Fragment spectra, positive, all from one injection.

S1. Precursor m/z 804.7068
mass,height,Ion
261.2220,13,C18H29O+
505.4247,91,C32H57O4+
507.4406,245,C32H59O4+
509.4549,121,C32H61O4+
517.4249,28,C33H57O4+
519.4406,93,C33H59O4+
521.4559,38,C33H61O4+
522.5237,81,C34H68NO2+
523.4655,10,
531.4401,96,C34H59O4+
533.4558,88,C34H61O4+
535.4695,26,
540.5345,25,C34H70NO3+
545.4566,169,C35H61O4+
547.4709,118,C35H63O4+
549.4881,14,C35H65O4+
559.4711,115,C36H63O4+
561.4873,102,C36H65O4+
573.4869,45,C37H65O4+
575.5034,78,C37H67O4+
587.5021,87,C38H67O4+
589.5198,39,C38H69O4+
601.5201,31,C39H69O4+
603.5338,29,C39H71O4+
769.6664,16,
786.7711,27,
787.6758,68,
804.7058,999,precursor
Ion formula C50H94NO6+; adduct and structure open. Likely class: Glycerolipids. Estimated probability 0.98. RT = 584 s

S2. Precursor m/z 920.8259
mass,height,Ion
575.5024,42,C37H67O4+
577.5173,83,C37H69O4+
578.5185,40,
579.5223,35,
601.5187,345,
603.5341,527,C39H71O4+
604.5377,194,
605.5463,423,
619.5282,151,C39H71O5+
620.5327,399,
621.5363,464,C38H71NO5+•
629.5492,28,
631.5649,51,C41H75O4+
646.5484,51,
647.5544,89,
867.7820,31,C57H103O5+ loss of 2 H2O + NH3
871.7357,33,
885.7888,439,C57H105O6+ loss of H2O + NH3
903.7924,148,
920.8158,999,
Ion formula C57H110NO7+; adduct and structure open. Likely class: Glycerolipids. Estimated probability 0.98. RT = 580 s

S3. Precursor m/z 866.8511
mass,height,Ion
262.2546,101,C18H32N+
264.2684,62,C18H34N+
537.5262,112,C35H69O3+
551.5015,70,
565.5524,307,
567.5185,45,
577.5145,43,
578.5198,57,
579.5309,187,
584.5712,84,
586.5977,68,
593.5840,999,C39H77O3+
610.5911,42,
612.6161,45,
621.6183,205,C41H81O3+
849.8251,89,C55H109O5+ loss of NH3
Tentative composition C55H112NO5+. RT = 683 s

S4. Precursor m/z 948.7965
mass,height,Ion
313.2523,11,C22H33O+
337.2751,9,C21H37O3+
339.2889,12,C21H39O3+
575.5056,24,C37H67O4+
599.5024,30,C39H67O4+
601.5168,172,C39H69O4+
603.5347,78,C39H71O4+
625.5124,7,
627.5356,22,C41H71O4+
649.5158,111,
651.5338,75,C43H71O4+
653.5472,8,C43H73O4+
675.5326,11,C45H71O4+
931.7737,92,C61H103O6+ loss of NH3
948.8001,999,precursor
Lipid: TG 58:8 (C61H102O6, [M+NH4]+). RT = 612 s

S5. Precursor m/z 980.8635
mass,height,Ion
297.2596,7,C22H33+
315.2663,7,
339.2948,6,
341.2782,11,
577.5125,11,
603.5267,9,
603.5434,7,
605.5342,28,
605.5594,34,
631.5611,78,
633.5834,35,C41H77O4+
651.5286,7,
651.5392,21,C43H71O4+
653.5474,39,C43H73O4+
653.5683,10,
655.5499,10,
659.5842,31,C42H77NO4+•
679.5669,51,C45H75O4+
681.5759,135,
683.6042,20,
707.5810,18,
963.8307,123,
980.8609,999,precursor
Level 4: C63H114NO6+. RT = 646 s

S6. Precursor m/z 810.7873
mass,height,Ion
523.4747,93,
537.5234,999,C35H69O3+
551.5035,115,
565.5536,401,C37H73O3+
793.7700,104,C51H101O5+ loss of NH3
810.7872,300,precursor
Tentative composition C51H104NO5+. RT = 655 s

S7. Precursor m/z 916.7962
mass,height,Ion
571.4716,42,C37H63O4+
577.5186,106,C37H69O4+
601.5191,210,C39H69O4+
603.5344,470,C39H71O4+
615.4979,152,C39H67O5+
617.5131,999,C39H69O5+
619.5292,202,C39H71O5+
643.5286,72,C41H71O5+
881.7579,77,C57H101O6+ loss of H2O + NH3
899.7688,366,C57H103O7+ loss of NH3
916.7911,926,precursor
Ion C57H106NO7+; neutral C57H102O7, RDBE 7; structure open. RT = 575 s

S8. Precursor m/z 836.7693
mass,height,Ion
88.1137,201,
523.4705,49,C33H63O4+
549.4894,62,C35H65O4+
551.5021,92,C35H67O4+
563.4650,35,
577.5193,734,C37H69O4+
605.5452,114,
819.7001,48,
836.7571,999,
Ion formula C52H102NO6+; adduct and structure open. Likely class: Glycerolipids. Estimated probability 0.99. RT = 586 s

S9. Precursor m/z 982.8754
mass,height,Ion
315.2683,12,C22H35O+
597.4864,33,C39H65O4+
599.5016,26,C39H67O4+
601.5250,7,
605.5494,16,C39H73O4+
607.5639,6,C39H75O4+
625.5237,14,
627.5305,12,
631.5676,16,C41H75O4+
633.5747,100,
653.5485,61,C43H73O4+
655.5692,16,C43H75O4+
659.5944,26,C43H79O4+
661.6124,17,C43H81O4+
681.5825,35,C45H77O4+
683.5934,95,
685.6110,75,C45H81O4+
687.6225,39,
709.6099,14,C47H81O4+
947.8372,13,
965.8500,149,C63H113O6+ loss of NH3
982.8763,999,precursor
[M+NH4]+ of TG 60:5, C63H112O6 (rule-based lipid annotation). RT = 656 s

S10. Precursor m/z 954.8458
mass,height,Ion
269.2182,8,
287.2355,8,
297.2621,8,
315.2708,11,
339.2882,12,C21H39O3+
369.3296,5,
579.5085,5,
599.4964,7,
601.5261,6,
603.5367,14,C39H71O4+
605.5488,100,C39H73O4+
607.5729,10,
625.5164,18,C41H69O4+
625.5443,6,
627.5295,14,
631.5663,18,C41H75O4+
633.5789,78,C41H77O4+
653.5469,112,
655.5695,93,C43H75O4+
657.5759,13,
681.5709,13,C44H75NO4+•
919.7882,12,
919.8210,8,
937.8177,117,C61H109O6+ loss of NH3
954.8456,999,precursor
Level 3: TG 58:5 | C61H108O6 | [M+NH4]+. RT = 646 s

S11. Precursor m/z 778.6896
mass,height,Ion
263.2391,13,
477.3941,12,C30H53O4+
479.4082,146,C30H55O4+
481.4247,209,C30H57O4+
491.4108,44,C31H55O4+
493.4221,81,
495.4417,18,C31H59O4+
505.4248,211,C32H57O4+
507.4403,101,C32H59O4+
509.4612,16,
519.4404,193,C33H59O4+
521.4571,99,C33H61O4+
522.5255,89,C34H68NO2+
533.4556,74,C34H61O4+
535.4699,65,C34H63O4+
540.5309,36,
547.4701,36,C35H63O4+
549.4896,58,C35H65O4+
561.4869,157,C36H65O4+
563.4993,103,
575.5023,81,C37H67O4+
577.5190,95,C37H69O4+
589.5188,38,C38H69O4+
591.5349,19,C38H71O4+
603.5323,30,C39H71O4+
760.7518,28,
761.6604,15,
778.6923,999,precursor
Ion formula C48H92NO6+; adduct and structure open. Likely class: Glycerolipids. Estimated probability 1.00. RT = 581 s

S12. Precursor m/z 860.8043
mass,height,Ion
575.5018,616,C37H67O4+
577.5172,156,C37H69O4+
603.5326,999,C39H71O4+
860.8033,342,precursor
Ion C55H106NO5+, likely [M+NH4]+ of C55H102O5; structure open. Likely class: Glycerolipids. Estimated probability 0.97. RT = 652 s

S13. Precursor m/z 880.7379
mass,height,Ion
261.2208,8,C18H29O+
337.2758,8,C21H37O3+
533.4546,7,C34H61O4+
547.4762,19,C38H61NO+•
551.5078,27,C38H65NO+•
559.4728,21,C36H63O4+
565.5176,45,C36H69O4+
577.5159,7,
579.4996,13,C36H67O5+
581.4607,14,C38H61O4+
583.4720,81,C38H63O4+
585.4864,159,C38H65O4+
587.5011,29,C38H67O4+
591.5274,8,
593.5122,30,C37H69O5+
595.4721,72,C39H63O4+
597.4852,40,C39H65O4+
599.5065,45,C39H67O4+
607.5283,110,C38H71O5+
609.4877,15,C40H65O4+
845.7031,11,C56H93O5+ loss of H2O + NH3
862.7985,10,
863.7089,143,C56H95O6+ loss of NH3
880.7384,999,precursor
triacylglycerol; TG 53:7; C56H94O6; [M+NH4]+. RT = 581 s

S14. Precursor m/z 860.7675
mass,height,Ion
88.1140,128,
549.4880,999,C35H65O4+
575.5035,184,C37H67O4+
577.5198,238,C37H69O4+
587.4663,50,
601.5195,108,C39H69O4+
603.5339,91,C39H71O4+
843.7073,210,
Ion C54H102NO6+, likely [M+NH4]+ of C54H98O6; structure open. Likely class: Glycerolipids. Estimated probability 0.95. RT = 576 s

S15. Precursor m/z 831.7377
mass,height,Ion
313.2644,53,
549.4854,569,C35H65O4+
551.5099,269,
575.5037,639,C37H67O4+
575.5500,26,
577.5216,247,C37H69O4+
603.5459,88,
813.7347,94,C53H97O5+ loss of H2O
831.7415,999,precursor
Ion C53H99O6+, likely [M+H]+ of C53H98O6; structure open. Likely class: Glycerolipids. Estimated probability 0.96. RT = 618 s

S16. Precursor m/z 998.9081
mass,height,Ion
589.5096,11,
601.5173,119,C39H69O4+
603.5325,52,C39H71O4+
615.5327,25,C40H71O4+
617.5512,16,C40H73O4+
629.5505,31,C41H73O4+
671.5927,25,
673.6085,21,
685.6076,39,
687.6293,15,C45H83O4+
699.6262,254,C46H83O4+
701.6345,164,C45H83NO4+•
963.8699,11,C64H115O5+ loss of H2O + NH3
981.8806,74,C64H117O6+ loss of NH3
998.9081,999,precursor
The ion is best explained as C64H120NO6+. RT = 666 s

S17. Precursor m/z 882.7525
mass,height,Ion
197.0809,7,C10H13O4+
261.2195,12,
325.2723,7,C20H37O3+
337.2756,8,C21H37O3+
535.4681,13,
549.4897,11,C35H65O4+
561.4841,71,
573.4887,11,C37H65O4+
575.5031,8,C37H67O4+
583.4689,35,
585.4875,152,C38H65O4+
587.5012,164,C38H67O4+
589.5124,14,
595.4703,12,C39H63O4+
597.4881,124,C39H65O4+
599.5020,46,C39H67O4+
601.5187,23,C39H69O4+
611.4999,22,
623.5035,19,C41H67O4+
625.5181,7,C41H69O4+
847.7139,19,C56H95O5+ loss of H2O + NH3
864.8162,20,
865.7232,166,
882.7518,999,precursor
Level 3: TG 53:6 | C56H96O6 | [M+NH4]+. RT = 594 s

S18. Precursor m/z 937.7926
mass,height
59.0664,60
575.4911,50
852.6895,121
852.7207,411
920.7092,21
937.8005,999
Ion formula C59H105N2O6+; adduct and structure open. Another ion of the same compound would help confirm this. Estimated probability 0.94. RT = 603 s

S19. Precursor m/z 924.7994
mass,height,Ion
287.2366,7,C20H31O+
315.2702,8,C22H35O+
339.2899,13,C21H39O3+
575.4999,77,
577.5185,51,C37H69O4+
578.5236,7,
599.5029,16,C39H67O4+
601.5152,70,
603.5343,100,C39H71O4+
625.5172,157,C41H69O4+
627.5330,89,C41H71O4+
629.5527,11,C41H73O4+
651.5306,89,
653.5468,12,
889.7627,11,C59H101O5+ loss of H2O + NH3
907.7689,143,
924.7986,999,precursor
Ion formula C59H106NO6+; adduct and structure open. Likely class: Glycerolipids. Estimated probability 0.99. RT = 618 s

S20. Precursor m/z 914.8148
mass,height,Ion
587.5041,18,C38H67O4+
589.5162,16,C38H69O4+
591.5287,21,
599.5037,16,C39H67O4+
601.5170,205,C39H69O4+
603.5388,33,C39H71O4+
615.5353,314,C40H71O4+
617.5486,225,C40H73O4+
627.5441,16,
629.5427,29,
879.7875,13,
897.7644,32,
897.7994,43,
914.8149,999,precursor
Level 3: TG 55:4 | C58H104O6 | [M+NH4]+. Sum composition; the individual chains are not resolved. RT = 632 s

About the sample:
Organism: Homo sapiens
Run details: treatment: vehicle control (untreated); method: positive ion mode; material: white adipose tissue
Project: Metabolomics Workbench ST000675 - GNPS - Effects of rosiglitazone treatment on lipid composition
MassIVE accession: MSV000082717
